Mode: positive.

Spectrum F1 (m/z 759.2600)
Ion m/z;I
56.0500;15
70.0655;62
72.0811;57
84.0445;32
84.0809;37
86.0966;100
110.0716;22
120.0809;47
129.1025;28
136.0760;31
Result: Formula C28H46N4O18S ([M+H]+), rings plus double bonds: 8. No structure assigned. It comes off at 313 s.
Peak formulas, by exact mass: 136.0760 C8H10NO+ | 129.1025 C6H13N2O+ | 120.0809 C8H10N+ | 110.0716 C5H8N3+ | 86.0966 C5H12N+ | 84.0809 C5H10N+ | 84.0445 C4H6NO+ | 72.0811 C4H10N+ | 70.0655 C4H8N+ | 56.0500 C3H6N+

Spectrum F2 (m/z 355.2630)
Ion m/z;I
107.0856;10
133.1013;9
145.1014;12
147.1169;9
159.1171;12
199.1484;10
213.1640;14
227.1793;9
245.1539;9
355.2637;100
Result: Ion formula C24H35O2+; adduct and structure open. It comes off at 291 s.
Peak formulas, by exact mass: 355.2637 C24H35O2+ (precursor) | 245.1539 C16H21O2+ | 227.1793 C17H23+ | 213.1640 C16H21+ | 199.1484 C15H19+ | 159.1171 C12H15+ | 147.1169 C11H15+ | 145.1014 C11H13+ | 133.1013 C10H13+ | 107.0856 C8H11+

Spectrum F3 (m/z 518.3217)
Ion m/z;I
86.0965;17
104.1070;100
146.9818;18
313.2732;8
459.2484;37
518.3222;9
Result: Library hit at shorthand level: LPC 16:0 | C24H50NO7P | [M+Na]+. It comes off at 373 s.
Peak formulas, by exact mass: 518.3222 C24H50NNaO7P+ (precursor) | 459.2484 C21H41NaO7P+ | 313.2732 C19H37O3+ | 146.9818 C2H5NaO4P+ | 104.1070 C5H14NO+ | 86.0965 C5H12N+

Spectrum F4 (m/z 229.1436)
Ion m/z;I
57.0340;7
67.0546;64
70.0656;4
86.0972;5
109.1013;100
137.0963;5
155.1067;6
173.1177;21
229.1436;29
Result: C12H21O4+; most likely C12H20O4 as [M+H]+. No structure assigned. It comes off at 181 s.
Peak formulas, by exact mass: 229.1436 C12H21O4+ (precursor) | 173.1177 C9H17O3+ | 155.1067 C9H15O2+ | 137.0963 C9H13O+ | 109.1013 C8H13+ | 67.0546 C5H7+ | 57.0340 C3H5O+

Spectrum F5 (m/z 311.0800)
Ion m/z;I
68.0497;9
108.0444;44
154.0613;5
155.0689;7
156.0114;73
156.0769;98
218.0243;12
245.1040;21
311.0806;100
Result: Sulfadimethoxine, C12H14N4O4S, [M+H]+, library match (level 2). SMILES COc1cc(NS(=O)(=O)c2ccc(N)cc2)nc(OC)n1. It comes off at 240 s.
Peak formulas, by exact mass: 311.0806 C12H15N4O4S+ (precursor) | 245.1040 C12H13N4O2+ | 218.0243 C6H8N3O4S+ from *S(=O)(=O)Nc1cc(OC)nc(OC)n1 | 156.0769 C6H10N3O2+ from *Nc1cc(OC)nc(OC)n1 | 156.0114 C6H6NO2S+ from *S(=O)(=O)c1ccc(N)cc1 | 154.0613 C6H8N3O2+ from *Nc1cc(OC)nc(OC)n1 | 108.0444 C6H6NO+

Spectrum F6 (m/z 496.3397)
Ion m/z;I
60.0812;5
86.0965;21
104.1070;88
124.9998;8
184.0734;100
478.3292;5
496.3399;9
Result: lysophosphatidylcholine; LPC 16:0; C24H50NO7P; [M+H]+. The spectrum gives chain length, not branching or attachment site. It comes off at 368 s.
Peak formulas, by exact mass: 496.3399 C24H51NO7P+ (precursor) | 478.3292 C24H49NO6P+ | 184.0734 C5H15NO4P+ | 124.9998 C2H6O4P+ | 104.1070 C5H14NO+ | 86.0965 C5H12N+ | 60.0812 C3H10N+

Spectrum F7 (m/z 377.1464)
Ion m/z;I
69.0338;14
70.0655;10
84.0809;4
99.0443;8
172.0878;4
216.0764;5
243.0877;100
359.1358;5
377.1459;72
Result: [M+H]+ of Riboflavin (C17H20N4O6); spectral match. Cc1cc2nc3c(O)nc(=O)nc-3n(CC(O)C(O)C(O)CO)c2cc1C. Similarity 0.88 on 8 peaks. It comes off at 143 s.
Peak formulas, by exact mass: 377.1459 C17H21N4O6+ (precursor) | 359.1358 C17H19N4O5+ | 216.0764 C11H10N3O2+ | 172.0878 C10H10N3+ | 99.0443 C5H7O2+ | 69.0338 C4H5O+

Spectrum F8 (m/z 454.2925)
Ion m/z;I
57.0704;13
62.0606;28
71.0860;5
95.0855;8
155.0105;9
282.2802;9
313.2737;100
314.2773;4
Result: [M+H]+ of LPE 16:0, C21H44NO7P (rule-based lipid annotation). It comes off at 364 s.
Peak formulas, by exact mass: 313.2737 C19H37O3+ | 282.2802 C18H36NO+ | 155.0105 C3H8O5P+ | 95.0855 C7H11+ | 71.0860 C5H11+ | 62.0606 C2H8NO+ | 57.0704 C4H9+

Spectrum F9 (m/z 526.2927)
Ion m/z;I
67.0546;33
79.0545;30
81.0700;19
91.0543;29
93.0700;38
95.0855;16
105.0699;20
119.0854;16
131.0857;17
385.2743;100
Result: lysophosphatidylethanolamine; LPE 22:6; C27H44NO7P; [M+H]+. It comes off at 350 s.
Peak formulas, by exact mass: 385.2743 C25H37O3+ | 131.0857 C10H11+ | 119.0854 C9H11+ | 105.0699 C8H9+ | 95.0855 C7H11+ | 93.0700 C7H9+ | 91.0543 C7H7+ | 81.0700 C6H9+ | 79.0545 C6H7+ | 67.0546 C5H7+

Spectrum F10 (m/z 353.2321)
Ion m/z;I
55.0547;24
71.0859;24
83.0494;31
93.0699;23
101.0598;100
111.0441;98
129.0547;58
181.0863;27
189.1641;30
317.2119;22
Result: Ion formula C20H33O5+; adduct and structure open. It comes off at 228 s.
Peak formulas, by exact mass: 317.2119 C20H29O3+ | 189.1641 C14H21+ | 181.0863 C10H13O3+ | 129.0547 C6H9O3+ | 111.0441 C6H7O2+ | 101.0598 C5H9O2+ | 93.0699 C7H9+ | 83.0494 C5H7O+ | 71.0859 C5H11+ | 55.0547 C4H7+

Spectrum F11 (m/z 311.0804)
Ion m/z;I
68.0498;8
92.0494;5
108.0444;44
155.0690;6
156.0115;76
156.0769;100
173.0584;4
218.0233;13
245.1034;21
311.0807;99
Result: [M+H]+, C12H14N4O4S, COc1cc(NS(=O)(=O)c2ccc(N)cc2)nc(OC)n1, Sulfadimethoxine [level 2]. It comes off at 209 s.
Peak formulas, by exact mass: 311.0807 C12H15N4O4S+ (precursor) | 245.1034 C12H13N4O2+ | 218.0233 C6H8N3O4S+ from *S(=O)(=O)Nc1cc(OC)nc(OC)n1 | 156.0769 C6H10N3O2+ from *Nc1cc(OC)nc(OC)n1 | 156.0115 C6H6NO2S+ from *S(=O)(=O)c1ccc(N)cc1 | 108.0444 C6H6NO+ | 92.0494 C6H6N+ from *c1ccc(N)cc1

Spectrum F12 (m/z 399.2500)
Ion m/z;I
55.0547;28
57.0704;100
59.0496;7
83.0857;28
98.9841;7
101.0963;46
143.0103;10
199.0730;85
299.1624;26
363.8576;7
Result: Ion formula C18H40O7P+; adduct and structure open. It comes off at 385 s.
Peak formulas, by exact mass: 299.1624 C12H28O6P+ | 199.0730 C6H16O5P+ | 143.0103 C2H8O5P+ | 101.0963 C6H13O+ | 98.9841 H4O4P+ | 83.0857 C6H11+ | 59.0496 C3H7O+ | 57.0704 C4H9+ | 55.0547 C4H7+

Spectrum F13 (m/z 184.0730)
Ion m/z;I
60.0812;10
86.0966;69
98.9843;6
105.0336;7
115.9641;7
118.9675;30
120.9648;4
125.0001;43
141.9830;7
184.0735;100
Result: Ion formula C5H15NO4P+; adduct and structure open. Likely class: Organonitrogen compounds. It comes off at 374 s.
Peak formulas, by exact mass: 184.0735 C5H15NO4P+ (precursor) | 125.0001 C2H6O4P+ | 98.9843 H4O4P+ | 86.0966 C5H12N+ | 60.0812 C3H10N+

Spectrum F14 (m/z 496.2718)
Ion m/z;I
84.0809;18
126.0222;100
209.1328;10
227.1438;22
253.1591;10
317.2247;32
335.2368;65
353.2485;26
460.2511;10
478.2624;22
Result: Ion formula C26H42NO6S+; adduct and structure open. It comes off at 227 s.
Peak formulas, by exact mass: 478.2624 C26H40NO5S+ | 460.2511 C26H38NO4S+ | 353.2485 C24H33O2+ | 335.2368 C24H31O+ | 253.1591 C18H21O+ | 227.1438 C16H19O+ | 209.1328 C16H17+ | 126.0222 C2H8NO3S+ | 84.0809 C5H10N+
Structure candidates, most likely first: CC(CCC(=O)NCCS(=O)(=O)O)C1CCC2C3=CCC4CC(O)CCC4(C)C3CC(=O)C21C as [M+H]+ (in silico) 0.08 | 7-oxo-taurodeoxycholate, CC(CCC(=O)NCCS(=O)(=O)O)C1CCC2C3C(=O)CC4CC(O)CCC4(C)C3CC(O)C12C as [M+H-H2O]+ 0.05 | not listed 0.87

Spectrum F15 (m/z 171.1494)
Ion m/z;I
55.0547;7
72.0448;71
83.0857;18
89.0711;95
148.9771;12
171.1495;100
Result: C9H19N2O+; most likely C9H18N2O as [M+H]+. No structure assigned. It comes off at 64 s.
Peak formulas, by exact mass: 171.1495 C9H19N2O+ (precursor) | 89.0711 C3H9N2O+ | 83.0857 C6H11+ | 72.0448 C3H6NO+ | 55.0547 C4H7+
Structure candidates for C9H18N2O [M+H]+, most likely first: 3-Cyclohexyl-1,1-dimethylurea, CN(C)C(=O)NC1CCCCC1 0.28 | not listed 0.72

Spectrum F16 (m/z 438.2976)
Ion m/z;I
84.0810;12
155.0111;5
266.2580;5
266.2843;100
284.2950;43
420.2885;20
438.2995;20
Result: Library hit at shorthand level: LPE O-16:1 | C21H44NO6P | [M+H]+. Double-bond position and branching are not determined. It comes off at 376 s.
Peak formulas, by exact mass: 438.2995 C21H45NO6P+ (precursor) | 420.2885 C21H43NO5P+ | 284.2950 C18H38NO+ | 266.2843 C18H36N+ | 155.0111 C3H8O5P+ | 84.0810 C5H10N+

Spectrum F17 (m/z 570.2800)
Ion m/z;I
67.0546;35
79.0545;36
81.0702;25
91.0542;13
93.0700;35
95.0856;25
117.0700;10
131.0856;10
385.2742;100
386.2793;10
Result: Ion formula C28H45NO9P+; adduct and structure open. It comes off at 349 s.
Peak formulas, by exact mass: 385.2742 C25H37O3+ | 131.0856 C10H11+ | 117.0700 C9H9+ | 95.0856 C7H11+ | 93.0700 C7H9+ | 91.0542 C7H7+ | 81.0702 C6H9+ | 79.0545 C6H7+ | 67.0546 C5H7+

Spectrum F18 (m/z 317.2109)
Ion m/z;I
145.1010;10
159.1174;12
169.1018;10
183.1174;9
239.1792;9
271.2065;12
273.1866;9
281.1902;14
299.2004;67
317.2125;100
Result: Ion formula C20H29O3+; adduct and structure open. It comes off at 266 s.
Peak formulas, by exact mass: 317.2125 C20H29O3+ (precursor) | 299.2004 C20H27O2+ | 281.1902 C20H25O+ | 271.2065 C19H27O+ | 239.1792 C18H23+ | 183.1174 C14H15+ | 169.1018 C13H13+ | 159.1174 C12H15+ | 145.1010 C11H13+

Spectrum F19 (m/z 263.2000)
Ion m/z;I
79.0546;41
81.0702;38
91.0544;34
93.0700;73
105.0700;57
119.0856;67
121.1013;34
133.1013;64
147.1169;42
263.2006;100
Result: Ion formula C17H27O2+; adduct and structure open. It comes off at 341 s.
Peak formulas, by exact mass: 263.2006 C17H27O2+ (precursor) | 147.1169 C11H15+ | 133.1013 C10H13+ | 121.1013 C9H13+ | 119.0856 C9H11+ | 105.0700 C8H9+ | 93.0700 C7H9+ | 91.0544 C7H7+ | 81.0702 C6H9+ | 79.0546 C6H7+

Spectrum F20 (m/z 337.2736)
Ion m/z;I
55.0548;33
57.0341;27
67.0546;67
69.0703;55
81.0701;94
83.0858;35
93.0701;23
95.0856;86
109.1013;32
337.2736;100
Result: Ion formula C21H37O3+; adduct and structure open. It comes off at 343 s.
Peak formulas, by exact mass: 337.2736 C21H37O3+ (precursor) | 109.1013 C8H13+ | 95.0856 C7H11+ | 93.0701 C7H9+ | 83.0858 C6H11+ | 81.0701 C6H9+ | 69.0703 C5H9+ | 67.0546 C5H7+ | 57.0341 C3H5O+ | 55.0548 C4H7+

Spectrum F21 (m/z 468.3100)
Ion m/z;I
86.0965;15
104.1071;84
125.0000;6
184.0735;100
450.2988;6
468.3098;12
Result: [M+H]+ of LPC 14:0, C22H46NO7P (rule-based lipid annotation). It comes off at 333 s.
Peak formulas, by exact mass: 468.3098 C22H47NO7P+ (precursor) | 450.2988 C22H45NO6P+ | 184.0735 C5H15NO4P+ | 125.0000 C2H6O4P+ | 104.1071 C5H14NO+ | 86.0965 C5H12N+

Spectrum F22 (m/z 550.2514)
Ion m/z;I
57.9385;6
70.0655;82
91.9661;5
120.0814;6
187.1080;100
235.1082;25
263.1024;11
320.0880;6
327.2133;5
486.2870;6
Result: C25H36N5O9+; most likely C25H35N5O9 as [M+H]+. No structure assigned. It comes off at 129 s.
Peak formulas, by exact mass: 320.0880 C14H14N3O6+ | 263.1024 C13H15N2O4+ | 235.1082 C12H15N2O3+ | 187.1080 C8H15N2O3+ | 120.0814 C8H10N+ | 70.0655 C4H8N+
Structure candidates for C25H35N5O9 [M+H]+, most likely first: CC(NC(=O)C1CCCN1C(=O)C(NC(=O)C(Cc1ccccc1)NC(=O)C(N)CC(=O)O)C(C)O)C(=O)O (in silico) 0.20 | not listed 0.80

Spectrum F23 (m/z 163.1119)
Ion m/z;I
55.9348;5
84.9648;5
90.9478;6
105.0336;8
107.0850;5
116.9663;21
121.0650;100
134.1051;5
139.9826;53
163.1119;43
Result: C11H15O+; most likely C11H14O as [M+H]+. No structure assigned. It comes off at 78 s.
Peak formulas, by exact mass: 163.1119 C11H15O+ (precursor) | 121.0650 C8H9O+ | 107.0850 C8H11+ | 105.0336 C7H5O+
Structure candidates for C11H14O [M+H]+, most likely first: 4'-Isopropylacetophenone, CC(=O)c1ccc(C(C)C)cc1 0.44 | not listed 0.56

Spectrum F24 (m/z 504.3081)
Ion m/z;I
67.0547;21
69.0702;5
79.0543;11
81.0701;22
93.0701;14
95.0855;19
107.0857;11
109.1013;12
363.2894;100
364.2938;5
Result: lysophosphatidylethanolamine; LPE 20:3; C25H46NO7P; [M+H]+. It comes off at 362 s.
Peak formulas, by exact mass: 363.2894 C23H39O3+ | 109.1013 C8H13+ | 107.0857 C8H11+ | 95.0855 C7H11+ | 93.0701 C7H9+ | 81.0701 C6H9+ | 79.0543 C6H7+ | 69.0702 C5H9+ | 67.0547 C5H7+

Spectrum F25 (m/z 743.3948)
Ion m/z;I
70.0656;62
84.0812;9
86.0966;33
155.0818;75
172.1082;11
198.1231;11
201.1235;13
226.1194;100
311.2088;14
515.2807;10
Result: C32H55N8O12+; most likely C32H54N8O12 as [M+H]+. No structure assigned. It comes off at 171 s.
Peak formulas, by exact mass: 311.2088 C15H27N4O3+ | 226.1194 C10H16N3O3+ | 201.1235 C9H17N2O3+ | 198.1231 C9H16N3O2+ | 172.1082 C7H14N3O2+ | 155.0818 C7H11N2O2+ | 86.0966 C5H12N+ | 84.0812 C5H10N+ | 70.0656 C4H8N+

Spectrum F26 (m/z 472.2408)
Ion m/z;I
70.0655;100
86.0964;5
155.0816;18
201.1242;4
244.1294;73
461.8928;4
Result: C20H34N5O8+; most likely C20H33N5O8 as [M+H]+. No structure assigned. Likely class: Polypeptides. It comes off at 117 s.
Peak formulas, by exact mass: 244.1294 C10H18N3O4+ | 201.1242 C9H17N2O3+ | 155.0816 C7H11N2O2+ | 86.0964 C5H12N+ | 70.0655 C4H8N+

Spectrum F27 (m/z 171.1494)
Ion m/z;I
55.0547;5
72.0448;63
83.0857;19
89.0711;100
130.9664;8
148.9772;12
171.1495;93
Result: C9H19N2O+; most likely C9H18N2O as [M+H]+. No structure assigned. It comes off at 95 s.
Peak formulas, by exact mass: 171.1495 C9H19N2O+ (precursor) | 89.0711 C3H9N2O+ | 83.0857 C6H11+ | 72.0448 C3H6NO+ | 55.0547 C4H7+
Structure candidates for C9H18N2O [M+H]+, most likely first: 3-Cyclohexyl-1,1-dimethylurea, CN(C)C(=O)NC1CCCCC1 0.28 | not listed 0.72

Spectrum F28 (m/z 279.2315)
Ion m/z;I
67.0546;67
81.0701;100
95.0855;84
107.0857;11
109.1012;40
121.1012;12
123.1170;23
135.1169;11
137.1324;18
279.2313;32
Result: Ion formula C18H31O2+; adduct and structure open. Likely class: Fatty Acyls. It comes off at 371 s.
Peak formulas, by exact mass: 279.2313 C18H31O2+ (precursor) | 137.1324 C10H17+ | 135.1169 C10H15+ | 123.1170 C9H15+ | 121.1012 C9H13+ | 109.1012 C8H13+ | 107.0857 C8H11+ | 95.0855 C7H11+ | 81.0701 C6H9+ | 67.0546 C5H7+

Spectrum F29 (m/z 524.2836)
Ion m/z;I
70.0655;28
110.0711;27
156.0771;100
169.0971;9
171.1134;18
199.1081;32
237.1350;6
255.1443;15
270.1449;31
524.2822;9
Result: Ion formula C23H38N7O7+; adduct and structure open. Likely class: Polypeptides. It comes off at 142 s.
Peak formulas, by exact mass: 524.2822 C23H38N7O7+ (precursor) | 270.1449 C12H20N3O4+ | 237.1350 C11H17N4O2+ | 199.1081 C9H15N2O3+ | 171.1134 C8H15N2O2+ | 169.0971 C8H13N2O2+ | 156.0771 C6H10N3O2+ | 110.0711 C5H8N3+ | 70.0655 C4H8N+

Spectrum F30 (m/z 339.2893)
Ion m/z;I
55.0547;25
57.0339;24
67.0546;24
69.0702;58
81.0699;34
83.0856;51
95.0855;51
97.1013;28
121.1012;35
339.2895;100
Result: Ion formula C21H39O3+; adduct and structure open. It comes off at 363 s.
Peak formulas, by exact mass: 339.2895 C21H39O3+ (precursor) | 121.1012 C9H13+ | 97.1013 C7H13+ | 95.0855 C7H11+ | 83.0856 C6H11+ | 81.0699 C6H9+ | 69.0702 C5H9+ | 67.0546 C5H7+ | 57.0339 C3H5O+ | 55.0547 C4H7+

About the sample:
Organism or sample type: Mus musculus
Instrument: Q Exactive
Extract: methanol-water (1:1)
Method: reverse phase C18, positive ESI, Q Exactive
Project: ABX 3D Mouse Plates 1-16
